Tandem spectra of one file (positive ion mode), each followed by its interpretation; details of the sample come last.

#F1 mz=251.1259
Masse 124.0894, Int. 5; Masse 193.0839, Int. 100 (C9H14NaO3+); Masse 194.0884, Int. 5; Masse 249.1095, Int. 9; Masse 251.1249, Int. 29 (C12H20NaO4+ (precursor))
-> Composition C12H20NaO4+; not identified further. Retention 622 s.

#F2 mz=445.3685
Masse 107.0846, Int. 39; Masse 109.1013, Int. 42 (C8H13+); Masse 119.0855, Int. 47 (C9H11+); Masse 121.1012, Int. 34 (C9H13+); Masse 133.1021, Int. 54 (C10H13+)
Masse 135.1174, Int. 46 (C10H15+); Masse 147.1167, Int. 34 (C11H15+); Masse 149.1323, Int. 47 (C11H17+); Masse 159.1166, Int. 71 (C12H15+); Masse 161.1334, Int. 53 (C12H17+)
Masse 163.1480, Int. 33 (C12H19+); Masse 173.1334, Int. 47 (C13H17+); Masse 175.1491, Int. 45 (C13H19+); Masse 177.1649, Int. 35 (C13H21+); Masse 187.1471, Int. 36
Masse 189.1644, Int. 37 (C14H21+); Masse 201.1647, Int. 91 (C15H21+); Masse 205.1568, Int. 33; Masse 219.1739, Int. 100 (C15H23O+); Masse 233.1901, Int. 46 (C16H25O+)
Masse 409.3478, Int. 67 (C29H45O+); Masse 427.3562, Int. 37 (C29H47O2+)
-> C29H49O3+; most likely C29H48O3 as [M+H]+. No structure assigned. Retention 366 s.

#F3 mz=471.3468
Masse 95.0863, Int. 46 (C7H11+); Masse 107.0855, Int. 47 (C8H11+); Masse 109.1009, Int. 42 (C8H13+); Masse 119.0857, Int. 41 (C9H11+); Masse 121.1004, Int. 71 (C9H13+)
Masse 133.1010, Int. 75 (C10H13+); Masse 135.1177, Int. 54 (C10H15+); Masse 147.1174, Int. 58 (C11H15+); Masse 157.1016, Int. 36 (C12H13+); Masse 159.1172, Int. 54 (C12H15+)
Masse 161.1330, Int. 35 (C12H17+); Masse 171.1172, Int. 42 (C13H15+); Masse 173.1336, Int. 69 (C13H17+); Masse 187.1498, Int. 43; Masse 199.1486, Int. 33 (C15H19+)
Masse 215.1796, Int. 55 (C16H23+); Masse 227.1807, Int. 58 (C17H23+); Masse 229.1958, Int. 94 (C17H25+); Masse 241.1945, Int. 50 (C18H25+); Masse 245.1902, Int. 100 (C17H25O+)
Masse 257.1915, Int. 81; Masse 437.3399, Int. 41
-> Composition C30H47O4+; not identified further. Class: Prenol lipids. Retention 424 s.

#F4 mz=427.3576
Masse 93.0701, Int. 30 (C7H9+); Masse 95.0861, Int. 43 (C7H11+); Masse 105.0702, Int. 30 (C8H9+); Masse 107.0863, Int. 41 (C8H11+); Masse 109.1015, Int. 34 (C8H13+)
Masse 119.0858, Int. 49 (C9H11+); Masse 121.1016, Int. 60 (C9H13+); Masse 133.1016, Int. 70 (C10H13+); Masse 135.1171, Int. 55 (C10H15+); Masse 145.1009, Int. 57 (C11H13+)
Masse 147.1182, Int. 71; Masse 149.1331, Int. 32 (C11H17+); Masse 159.1170, Int. 62 (C12H15+); Masse 161.1324, Int. 94 (C12H17+); Masse 173.1340, Int. 40
Masse 175.1493, Int. 100 (C13H19+); Masse 177.1636, Int. 44 (C13H21+); Masse 187.1478, Int. 36 (C14H19+); Masse 189.1639, Int. 80 (C14H21+); Masse 201.1635, Int. 70 (C15H21+)
Masse 205.1588, Int. 54 (C14H21O+); Masse 215.1811, Int. 47
-> Composition C29H47O2+; not identified further. Retention 394 s.

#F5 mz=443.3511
Masse 95.0863, Int. 8 (C7H11+); Masse 107.0861, Int. 5 (C8H11+); Masse 109.1023, Int. 4 (C8H13+); Masse 119.0858, Int. 3; Masse 121.1012, Int. 8 (C9H13+)
Masse 123.0420, Int. 3; Masse 133.1014, Int. 8 (C10H13+); Masse 135.1163, Int. 8 (C10H15+); Masse 147.1168, Int. 5 (C11H15+); Masse 149.1324, Int. 8 (C11H17+)
Masse 161.1328, Int. 5 (C12H17+); Masse 163.1493, Int. 4; Masse 173.1292, Int. 4; Masse 175.1479, Int. 7 (C13H19+); Masse 177.1642, Int. 100 (C13H21+)
Masse 178.1682, Int. 15; Masse 189.1647, Int. 17 (C14H21+); Masse 201.1622, Int. 3; Masse 203.1796, Int. 24 (C15H23+); Masse 204.1841, Int. 4
Masse 249.1829, Int. 4; Masse 379.3394, Int. 4
-> C29H47O3+; most likely C29H46O3 as [M+H]+. No structure assigned. Class: Prenol lipids. Retention 438 s.

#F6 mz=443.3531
Masse 95.0860, Int. 43 (C7H11+); Masse 107.0853, Int. 54 (C8H11+); Masse 109.1021, Int. 41 (C8H13+); Masse 119.0857, Int. 77 (C9H11+); Masse 121.1017, Int. 92 (C9H13+)
Masse 133.1019, Int. 66 (C10H13+); Masse 135.1170, Int. 47 (C10H15+); Masse 145.1017, Int. 54 (C11H13+); Masse 147.1178, Int. 46 (C11H15+); Masse 149.1339, Int. 58
Masse 159.1164, Int. 74 (C12H15+); Masse 161.1324, Int. 100 (C12H17+); Masse 163.1477, Int. 45 (C12H19+); Masse 171.1172, Int. 45 (C13H15+); Masse 173.1322, Int. 86 (C13H17+)
Masse 175.1478, Int. 83 (C13H19+); Masse 177.1655, Int. 39; Masse 187.1481, Int. 75 (C14H19+); Masse 189.1633, Int. 45 (C14H21+); Masse 201.1647, Int. 43 (C15H21+)
Masse 203.1803, Int. 39 (C15H23+); Masse 213.1657, Int. 39
-> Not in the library, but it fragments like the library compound (C=C(C)C1CCC2(C(=O)O)CCC3(C)C(CCC4C5(C)CCC(=O)C(C)(C)C5C(O)CC43C)C12) offset by -27.9949 = -CO. Ion C29H47O3+, neutral C29H46O3. The scaffold is a hypothesis. Retention 392 s.

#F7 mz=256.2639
Masse 83.0873, Int. 5; Masse 88.0760, Int. 11 (C4H10NO+); Masse 102.0910, Int. 13 (C5H12NO+); Masse 130.1264, Int. 6; Masse 143.0824, Int. 5
Masse 256.2633, Int. 100 (C16H34NO+ (precursor))
-> C16H34NO+; most likely C16H33NO as [M+H]+. No structure assigned. Retention 463 s.
Structure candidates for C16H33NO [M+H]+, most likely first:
- Palmitamide, CCCCCCCCCCCCCCCC(N)=O 34%
- something else 66%

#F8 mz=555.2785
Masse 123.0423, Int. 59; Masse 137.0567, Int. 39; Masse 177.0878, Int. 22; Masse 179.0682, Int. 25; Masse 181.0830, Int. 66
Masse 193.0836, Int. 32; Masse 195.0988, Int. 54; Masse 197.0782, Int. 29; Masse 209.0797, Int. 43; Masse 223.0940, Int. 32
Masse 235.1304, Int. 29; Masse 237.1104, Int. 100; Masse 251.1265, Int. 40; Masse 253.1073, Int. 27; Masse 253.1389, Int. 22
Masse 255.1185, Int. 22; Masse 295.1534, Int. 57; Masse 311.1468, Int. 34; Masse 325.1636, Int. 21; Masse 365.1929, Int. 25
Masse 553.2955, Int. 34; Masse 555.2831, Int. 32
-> No confident match or formula. Retention 615 s.

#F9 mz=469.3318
Masse 95.0865, Int. 21 (C7H11+); Masse 107.0858, Int. 26 (C8H11+); Masse 109.1011, Int. 27 (C8H13+); Masse 119.0858, Int. 26 (C9H11+); Masse 121.1020, Int. 29 (C9H13+)
Masse 133.1019, Int. 28 (C10H13+); Masse 135.1161, Int. 28 (C10H15+); Masse 145.1019, Int. 24 (C11H13+); Masse 147.1181, Int. 19; Masse 159.1170, Int. 39 (C12H15+)
Masse 161.1321, Int. 25 (C12H17+); Masse 163.1477, Int. 22 (C12H19+); Masse 171.1185, Int. 19; Masse 173.1328, Int. 42 (C13H17+); Masse 187.1496, Int. 22
Masse 199.1485, Int. 22 (C15H19+); Masse 215.1796, Int. 44 (C16H23+); Masse 227.1797, Int. 33 (C17H23+); Masse 229.1952, Int. 100 (C17H25+); Masse 241.1946, Int. 67 (C18H25+)
Masse 255.2100, Int. 22 (C19H27+); Masse 437.3399, Int. 30
-> Composition C30H45O4+; not identified further. Retention 406 s.

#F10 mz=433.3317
Masse 107.0861, Int. 10 (C8H11+); Masse 119.0860, Int. 7 (C9H11+); Masse 121.1007, Int. 6 (C9H13+); Masse 131.0857, Int. 8 (C10H11+); Masse 133.1019, Int. 11 (C10H13+)
Masse 135.1179, Int. 11 (C10H15+); Masse 145.1011, Int. 13 (C11H13+); Masse 147.1194, Int. 9; Masse 157.1022, Int. 7 (C12H13+); Masse 159.1168, Int. 9 (C12H15+)
Masse 161.1323, Int. 10 (C12H17+); Masse 175.1497, Int. 7; Masse 199.1474, Int. 15; Masse 213.1653, Int. 15; Masse 215.1794, Int. 11 (C16H23+)
Masse 227.1763, Int. 11; Masse 241.1941, Int. 16; Masse 255.2124, Int. 14; Masse 303.2332, Int. 13 (C20H31O2+); Masse 397.3116, Int. 100 (C27H41O2+)
Masse 398.3147, Int. 38; Masse 415.3232, Int. 16
-> [M+H-H2O]+ of trihydroxycholestanoic acid (C27H46O5); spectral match. CC(CCCC(C)C1CCC2C3C(O)CC4CC(O)CCC4(C)C3CC(O)C12C)C(=O)O. Class: Lipids and lipid-like molecules > Steroids and steroid derivatives. Retention 394 s.

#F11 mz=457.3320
Masse 95.0852, Int. 17 (C7H11+); Masse 107.0853, Int. 19 (C8H11+); Masse 109.1006, Int. 17 (C8H13+); Masse 119.0860, Int. 30 (C9H11+); Masse 121.1016, Int. 22 (C9H13+)
Masse 135.1182, Int. 17; Masse 145.1018, Int. 34 (C11H13+); Masse 147.1158, Int. 36; Masse 159.1187, Int. 29; Masse 161.1329, Int. 35 (C12H17+)
Masse 163.1483, Int. 17 (C12H19+); Masse 173.1326, Int. 51 (C13H17+); Masse 175.1495, Int. 30; Masse 185.1319, Int. 21 (C14H17+); Masse 187.1482, Int. 100 (C14H19+)
Masse 188.1516, Int. 16; Masse 189.1662, Int. 19; Masse 201.1637, Int. 33 (C15H21+); Masse 205.1593, Int. 28 (C14H21O+); Masse 233.1531, Int. 58 (C15H21O2+)
Masse 393.3169, Int. 34 (C28H41O+); Masse 411.3250, Int. 17 (C28H43O2+)
-> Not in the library, but it fragments like Platanic acid (CC(=O)C1CCC2(C(=O)O)CCC3(C)C(CCC4C5(C)CCC(O)C(C)(C)C5CCC43C)C12) offset by -2.0157 = -H2. That gives C29H44O4 ([M+H]+). Probably two fewer hydrogens (one more ring or double bond); the site is not known. The link is tentative. Retention 384 s.

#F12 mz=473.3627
Masse 93.0705, Int. 27 (C7H9+); Masse 95.0854, Int. 28 (C7H11+); Masse 107.0865, Int. 35 (C8H11+); Masse 109.1006, Int. 35 (C8H13+); Masse 119.0861, Int. 44 (C9H11+)
Masse 121.1016, Int. 54 (C9H13+); Masse 133.1018, Int. 38 (C10H13+); Masse 135.1178, Int. 46 (C10H15+); Masse 139.0751, Int. 29; Masse 145.1008, Int. 40 (C11H13+)
Masse 147.1177, Int. 31 (C11H15+); Masse 161.1329, Int. 39 (C12H17+); Masse 173.1321, Int. 56 (C13H17+); Masse 185.1342, Int. 30; Masse 187.1488, Int. 37 (C14H19+)
Masse 199.1481, Int. 27 (C15H19+); Masse 215.1795, Int. 42 (C16H23+); Masse 227.1781, Int. 48; Masse 229.1955, Int. 100 (C17H25+); Masse 241.1951, Int. 59 (C18H25+)
Masse 245.1910, Int. 35; Masse 437.3417, Int. 39
-> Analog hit: Eburicoic acid | C=C(CCC(C(=O)O)C1CCC2(C)C3=C(CCC12C)C1(C)CCC(O)C(C)(C)C1CC3)C(C)C | [M+H]+ | delta +1.9793 | +O -CH2. So [M+H]+ of C30H48O4. The formula is firmer than the structure. Retention 436 s.

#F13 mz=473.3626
Masse 95.0860, Int. 21 (C7H11+); Masse 107.0864, Int. 31 (C8H11+); Masse 109.1018, Int. 26 (C8H13+); Masse 119.0856, Int. 27 (C9H11+); Masse 121.1013, Int. 33 (C9H13+)
Masse 133.1021, Int. 29 (C10H13+); Masse 135.1179, Int. 27 (C10H15+); Masse 145.1020, Int. 19 (C11H13+); Masse 147.1169, Int. 29 (C11H15+); Masse 159.1169, Int. 40 (C12H15+)
Masse 161.1322, Int. 25 (C12H17+); Masse 163.1469, Int. 21; Masse 173.1332, Int. 41 (C13H17+); Masse 187.1477, Int. 34 (C14H19+); Masse 213.1652, Int. 20
Masse 215.1795, Int. 51 (C16H23+); Masse 227.1798, Int. 47 (C17H23+); Masse 229.1956, Int. 100 (C17H25+); Masse 230.1988, Int. 19; Masse 241.1945, Int. 77 (C18H25+)
Masse 255.2126, Int. 25; Masse 437.3393, Int. 40
-> Level 3: related to the [M+H]+ ion of Eburicoic acid, C=C(CCC(C(=O)O)C1CCC2(C)C3=C(CCC12C)C1(C)CCC(O)C(C)(C)C1CC3)C(C)C, with +O -CH2 (+1.9793 Da). Ion C30H49O4+, neutral C30H48O4. Treat the relationship as a lead only. Retention 406 s.

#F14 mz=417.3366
Masse 95.0862, Int. 25 (C7H11+); Masse 105.0698, Int. 22 (C8H9+); Masse 109.1004, Int. 39 (C8H13+); Masse 119.0862, Int. 20 (C9H11+); Masse 121.1012, Int. 31 (C9H13+)
Masse 133.1017, Int. 17 (C10H13+); Masse 145.1007, Int. 17 (C11H13+); Masse 147.1164, Int. 36 (C11H15+); Masse 149.1326, Int. 27 (C11H17+); Masse 159.1156, Int. 20
Masse 161.1325, Int. 33 (C12H17+); Masse 163.1472, Int. 20; Masse 175.1485, Int. 21 (C13H19+); Masse 189.1651, Int. 24; Masse 201.1636, Int. 25 (C15H21+)
Masse 215.1803, Int. 29 (C16H23+); Masse 229.1951, Int. 23 (C17H25+); Masse 243.2110, Int. 19 (C18H27+); Masse 289.2185, Int. 19; Masse 303.2325, Int. 17 (C20H31O2+)
Masse 399.3247, Int. 100 (C27H43O2+); Masse 400.3304, Int. 31
-> Composition C27H45O3+; not identified further. Class: Steroids and steroid derivatives. Retention 415 s.

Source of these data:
Sample origin: Rhinoceros unicornis
Mass spectrometer: maXis
Study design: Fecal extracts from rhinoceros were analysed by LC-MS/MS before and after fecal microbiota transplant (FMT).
Sample: method: maXis C18 UHPLC positive; extract: methanol; material: feces
Data set: SD Zoo - Rhino FMT - Maxis
Repository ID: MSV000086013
